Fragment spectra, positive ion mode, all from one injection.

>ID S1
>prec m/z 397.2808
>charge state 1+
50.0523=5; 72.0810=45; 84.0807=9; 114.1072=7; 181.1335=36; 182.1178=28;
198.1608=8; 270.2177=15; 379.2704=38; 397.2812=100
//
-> Best ion formula, uncertain: C20H37N4O4+. Eluted at 118 s.
Assigned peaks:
  72.0810: C4H10N+
  84.0807: C5H10N+
  181.1335: C10H17N2O+
  182.1178: C10H16NO2+
  198.1608: C10H20N3O+
  270.2177: C14H28N3O2+
  379.2704: C20H35N4O3+ (loss of H2O)
  397.2812: C20H37N4O4+ (precursor)

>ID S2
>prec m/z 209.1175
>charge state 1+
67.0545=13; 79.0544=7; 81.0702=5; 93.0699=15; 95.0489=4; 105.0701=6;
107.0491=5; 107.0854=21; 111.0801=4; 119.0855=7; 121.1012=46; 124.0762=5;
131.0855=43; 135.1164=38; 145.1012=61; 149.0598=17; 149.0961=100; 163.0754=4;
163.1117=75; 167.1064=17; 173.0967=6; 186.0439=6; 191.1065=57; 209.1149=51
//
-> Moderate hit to 2-Methyl-3-methoxy-4-phenylbutyric acid, COC(Cc1ccccc1)C(C)C(=O)O; C12H16O3 as [M+H]+. The formula is firmer than the structure. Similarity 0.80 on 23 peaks. Eluted at 162 s.
Assigned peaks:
  67.0545: C5H7+
  79.0544: C6H7+
  81.0702: C6H9+
  93.0699: C7H9+
  105.0701: C8H9+
  107.0491: C7H7O+
  107.0854: C8H11+
  119.0855: C9H11+ (loss of C3H6O3)
  121.1012: C9H13+ (loss of C3H4O3)
  131.0855: C10H11+ (loss of C2H6O3)
  135.1164: C10H15+ (loss of C2H2O3)
  145.1012: C11H13+ (loss of CH2O2 + H2O)
  149.0598: C9H9O2+ (loss of C3H8O)
  149.0961: C10H13O+ (loss of C2H4O2)
  163.0754: C10H11O2+ (loss of C2H6O)
  163.1117: C11H15O+ (loss of CH2O2)
  167.1064: C10H15O2+ (loss of C2H2O)
  173.0967: C12H13O+ (loss of 2 H2O)
  191.1065: C12H15O2+ (loss of H2O)
  209.1149: C12H17O3+ (precursor)

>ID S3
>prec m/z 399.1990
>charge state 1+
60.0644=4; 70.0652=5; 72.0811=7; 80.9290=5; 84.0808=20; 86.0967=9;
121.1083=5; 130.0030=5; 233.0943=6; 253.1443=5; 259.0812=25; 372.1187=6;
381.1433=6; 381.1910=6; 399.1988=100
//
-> Level 4: C22H24F2N4O | [M+H]+. Eluted at 181 s.
Assigned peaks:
  70.0652: C4H8N+
  72.0811: C4H10N+
  84.0808: C5H10N+
  86.0967: C5H12N+
  233.0943: C15H11N3+•
  253.1443: C15H17N4+
  259.0812: C15H11F2NO+•
  399.1988: C22H25F2N4O+ (precursor)

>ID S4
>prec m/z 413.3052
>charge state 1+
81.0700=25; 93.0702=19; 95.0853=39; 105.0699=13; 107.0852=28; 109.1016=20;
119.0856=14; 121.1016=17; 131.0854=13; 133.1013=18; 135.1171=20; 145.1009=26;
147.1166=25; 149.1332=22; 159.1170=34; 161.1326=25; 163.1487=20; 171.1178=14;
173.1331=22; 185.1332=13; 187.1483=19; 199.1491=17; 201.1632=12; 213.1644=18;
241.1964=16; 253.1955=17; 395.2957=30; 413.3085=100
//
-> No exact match. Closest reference: Dehydroeburicoic acid, C=C(CCC(C(=O)O)C1CCC2(C)C3=CCC4C(C)(CCC(O)C4(C)C)C3=CCC12C)C(C)C ([M+H]+ 469.3676), shifted by -56.0626 (-C4H8). Likely C27H40O3, observed as [M+H]+. The formula is firmer than the structure. Eluted at 274 s.
Assigned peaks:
  81.0700: C6H9+
  93.0702: C7H9+
  95.0853: C7H11+
  105.0699: C8H9+
  107.0852: C8H11+
  109.1016: C8H13+
  119.0856: C9H11+
  121.1016: C9H13+
  131.0854: C10H11+
  133.1013: C10H13+
  135.1171: C10H15+
  145.1009: C11H13+
  147.1166: C11H15+
  149.1332: C11H17+
  159.1170: C12H15+
  161.1326: C12H17+
  163.1487: C12H19+
  173.1331: C13H17+
  185.1332: C14H17+
  187.1483: C14H19+
  201.1632: C15H21+
  213.1644: C16H21+
  253.1955: C19H25+
  395.2957: C27H39O2+ (loss of H2O)
  413.3085: C27H41O3+ (precursor)

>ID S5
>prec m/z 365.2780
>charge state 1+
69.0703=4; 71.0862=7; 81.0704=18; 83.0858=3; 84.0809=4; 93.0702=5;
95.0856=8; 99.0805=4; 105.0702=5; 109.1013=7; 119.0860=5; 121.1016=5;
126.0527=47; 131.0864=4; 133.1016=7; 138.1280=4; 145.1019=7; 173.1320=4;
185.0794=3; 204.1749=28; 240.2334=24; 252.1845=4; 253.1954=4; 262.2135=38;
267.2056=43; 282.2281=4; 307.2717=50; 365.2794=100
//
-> Composition C19H38N2NaO3+; not identified further. This ion alone may not settle the call. Eluted at 297 s.
Assigned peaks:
  69.0703: C5H9+
  71.0862: C5H11+
  81.0704: C6H9+
  83.0858: C6H11+
  84.0809: C5H10N+
  93.0702: C7H9+
  95.0856: C7H11+
  99.0805: C6H11O+
  105.0702: C8H9+
  109.1013: C8H13+
  119.0860: C9H11+
  121.1016: C9H13+
  126.0527: C4H9NNaO2+
  131.0864: C10H11+
  133.1016: C10H13+
  138.1280: C9H16N+
  145.1019: C11H13+
  173.1320: C13H17+
  262.2135: C15H29NNaO+
  267.2056: C15H27N2O2+ (loss of C4H11NaO)
  307.2717: C17H36N2NaO+ (loss of C2H2O2)
  365.2794: C19H38N2NaO3+ (precursor)

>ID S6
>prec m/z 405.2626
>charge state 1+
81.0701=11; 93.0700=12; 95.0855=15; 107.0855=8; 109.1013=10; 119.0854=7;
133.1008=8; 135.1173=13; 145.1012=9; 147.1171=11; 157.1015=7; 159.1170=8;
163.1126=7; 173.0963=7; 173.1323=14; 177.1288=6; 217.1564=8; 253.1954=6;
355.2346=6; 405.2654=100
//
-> Composition C24H37O5+; not identified further. Likely class: Steroids and steroid derivatives. Eluted at 315 s.
Assigned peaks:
  81.0701: C6H9+
  93.0700: C7H9+
  95.0855: C7H11+
  107.0855: C8H11+
  109.1013: C8H13+
  119.0854: C9H11+
  133.1008: C10H13+
  135.1173: C10H15+
  145.1012: C11H13+
  147.1171: C11H15+
  157.1015: C12H13+
  159.1170: C12H15+
  163.1126: C11H15O+
  173.0963: C12H13O+
  173.1323: C13H17+
  253.1954: C19H25+
  405.2654: C24H37O5+ (precursor)

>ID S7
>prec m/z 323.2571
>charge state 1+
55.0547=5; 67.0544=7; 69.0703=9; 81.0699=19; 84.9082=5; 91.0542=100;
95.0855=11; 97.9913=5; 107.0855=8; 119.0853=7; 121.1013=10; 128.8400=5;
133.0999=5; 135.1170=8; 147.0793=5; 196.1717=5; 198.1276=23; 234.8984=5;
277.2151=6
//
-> Composition C20H35O3+; not identified further. Eluted at 381 s.
Assigned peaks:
  55.0547: C4H7+
  67.0544: C5H7+
  69.0703: C5H9+
  81.0699: C6H9+
  91.0542: C7H7+
  95.0855: C7H11+
  107.0855: C8H11+
  119.0853: C9H11+
  121.1013: C9H13+
  135.1170: C10H15+
  277.2151: C18H29O2+ (loss of C2H6O)

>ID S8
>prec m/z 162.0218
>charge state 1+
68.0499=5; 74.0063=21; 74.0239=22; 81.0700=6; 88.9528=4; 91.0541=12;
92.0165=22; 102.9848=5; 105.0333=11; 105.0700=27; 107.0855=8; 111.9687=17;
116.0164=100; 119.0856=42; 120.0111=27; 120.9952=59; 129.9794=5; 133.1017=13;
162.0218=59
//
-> Composition C5H8NO3S+; not identified further. Likely class: Carboxylic acids and derivatives. Eluted at 403 s.
Assigned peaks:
  68.0499: C4H6N+ (loss of CH2O3S)
  74.0063: C2H4NS+ (loss of C3H4O3)
  74.0239: C2H4NO2+ (loss of C3H4OS)
  92.0165: C2H6NOS+ (loss of C3H2O2)
  102.9848: C3H3O2S+ (loss of C2H5NO)
  116.0164: C4H6NOS+ (loss of CH2O2)
  120.0111: C3H6NO2S+ (loss of C2H2O)
  120.9952: C3H5O3S+ (loss of C2H3N)
  162.0218: C5H8NO3S+ (precursor)

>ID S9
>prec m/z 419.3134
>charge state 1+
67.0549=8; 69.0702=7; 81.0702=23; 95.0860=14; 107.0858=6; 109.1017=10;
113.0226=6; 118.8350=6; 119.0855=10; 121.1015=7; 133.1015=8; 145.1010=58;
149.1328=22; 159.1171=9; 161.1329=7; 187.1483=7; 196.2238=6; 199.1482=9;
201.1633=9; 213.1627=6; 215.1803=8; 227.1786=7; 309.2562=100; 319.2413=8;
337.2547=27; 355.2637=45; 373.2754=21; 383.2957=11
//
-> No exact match. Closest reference: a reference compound, CC(C)C(C)OC(=O)CCC(C)C1CCC2C3CCC4CC(O)CCC4(C)C3CC(=O)C12C ([M+H]+ 461.3625), shifted by -42.0470 (-C3H6). So [M+H]+ of C26H42O4. The scaffold is a hypothesis. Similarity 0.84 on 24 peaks. Eluted at 406 s.
Assigned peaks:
  67.0549: C5H7+
  81.0702: C6H9+
  95.0860: C7H11+
  107.0858: C8H11+
  109.1017: C8H13+
  119.0855: C9H11+
  121.1015: C9H13+
  133.1015: C10H13+
  145.1010: C11H13+
  149.1328: C11H17+
  159.1171: C12H15+
  161.1329: C12H17+
  187.1483: C14H19+
  199.1482: C15H19+
  201.1633: C15H21+
  215.1803: C16H23+
  227.1786: C17H23+
  309.2562: C23H33+
  319.2413: C24H31+
  355.2637: C24H35O2+ (loss of C2H8O2)
  383.2957: C26H39O2+ (loss of 2 H2O)

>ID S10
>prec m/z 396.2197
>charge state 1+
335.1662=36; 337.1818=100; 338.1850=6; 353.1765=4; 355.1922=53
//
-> Precursor ion composition C21H34NO4S+; no structure assigned. Eluted at 419 s.
Assigned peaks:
  335.1662: C19H27O3S+ (loss of C2H7NO)
  337.1818: C19H29O3S+ (loss of C2H5NO)
  353.1765: C19H29O4S+ (loss of C2H5N)
  355.1922: C19H31O4S+ (loss of C2H3N)

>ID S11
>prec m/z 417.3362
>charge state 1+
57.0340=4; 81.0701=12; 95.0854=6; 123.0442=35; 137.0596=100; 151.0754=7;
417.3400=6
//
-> Composition C27H45O3+; not identified further. Eluted at 433 s.
Assigned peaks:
  57.0340: C3H5O+
  81.0701: C6H9+
  95.0854: C7H11+
  123.0442: C7H7O2+
  137.0596: C8H9O2+
  151.0754: C9H11O2+
  417.3400: C27H45O3+ (precursor)

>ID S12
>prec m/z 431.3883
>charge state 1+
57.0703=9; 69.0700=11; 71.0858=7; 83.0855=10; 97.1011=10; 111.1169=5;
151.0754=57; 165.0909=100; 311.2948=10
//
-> Likely formula C29H50O2 ([M+H]+, ion C29H51O2+). Likely class: Prenol lipids. Eluted at 452 s.
Assigned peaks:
  57.0703: C4H9+
  69.0700: C5H9+
  71.0858: C5H11+
  83.0855: C6H11+
  97.1011: C7H13+
  111.1169: C8H15+
  151.0754: C9H11O2+
  165.0909: C10H13O2+
  311.2948: C20H39O2+

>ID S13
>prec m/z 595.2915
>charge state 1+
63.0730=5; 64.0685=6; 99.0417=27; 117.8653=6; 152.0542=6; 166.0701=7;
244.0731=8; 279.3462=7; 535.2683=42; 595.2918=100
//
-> Unassigned. Eluted at 461 s.

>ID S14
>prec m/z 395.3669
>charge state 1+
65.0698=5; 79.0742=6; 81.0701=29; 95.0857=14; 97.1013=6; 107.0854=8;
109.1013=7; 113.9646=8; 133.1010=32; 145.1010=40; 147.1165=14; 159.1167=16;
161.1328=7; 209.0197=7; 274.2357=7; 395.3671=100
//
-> Composition C29H47+; not identified further. Eluted at 547 s.
Assigned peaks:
  81.0701: C6H9+
  95.0857: C7H11+
  97.1013: C7H13+
  107.0854: C8H11+
  109.1013: C8H13+
  133.1010: C10H13+
  145.1010: C11H13+
  147.1165: C11H15+
  159.1167: C12H15+
  161.1328: C12H17+
  395.3671: C29H47+ (precursor)
Candidates, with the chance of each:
  Ikshusterol, CCC(CCC(C)C1CCC2C3C(O)C=C4CC(O)CCC4(C)C3CCC12C)C(C)C as [M+H-2H2O]+: 20%
  CCC(CCC(C)C1CCC2C3C=CC4=CC=CCC4(C)C3CCC12C)C(C)C as [M+H]+: 10%
  CCC(CCC(C)C1CCC2C3CC=C4CC(O)CCC4(C)C3CC(O)C12C)C(C)C as [M+H-2H2O]+: 4%
  Stigmast-4-ene-3,6-diol, CCC(CCC(C)C1CCC2C3CC(O)C4=CC(O)CCC4(C)C3CCC12C)C(C)C as [M+H-2H2O]+: 3%
  none of these: 63%

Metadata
Source: Mus musculus
Acquired on: Q Exactive
Study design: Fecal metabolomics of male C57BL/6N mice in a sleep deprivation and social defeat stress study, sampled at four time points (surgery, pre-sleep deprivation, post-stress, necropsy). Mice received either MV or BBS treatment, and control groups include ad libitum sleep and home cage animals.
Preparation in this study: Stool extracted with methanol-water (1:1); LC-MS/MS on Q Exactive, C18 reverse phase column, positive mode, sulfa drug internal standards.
Latitude and longitude as deposited: 42.06 N, 87.67 W
Material: stool
Method: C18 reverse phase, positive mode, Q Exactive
Extract: methanol-water (1:1)
Treatment: MV
Sleep: sleep deprivation
Time: necropsy
Strain: C57BL/6N
Dataset: ONR Primary - Stool
Tags: sleep, GNPS, ONR, Stool, Metabolomics
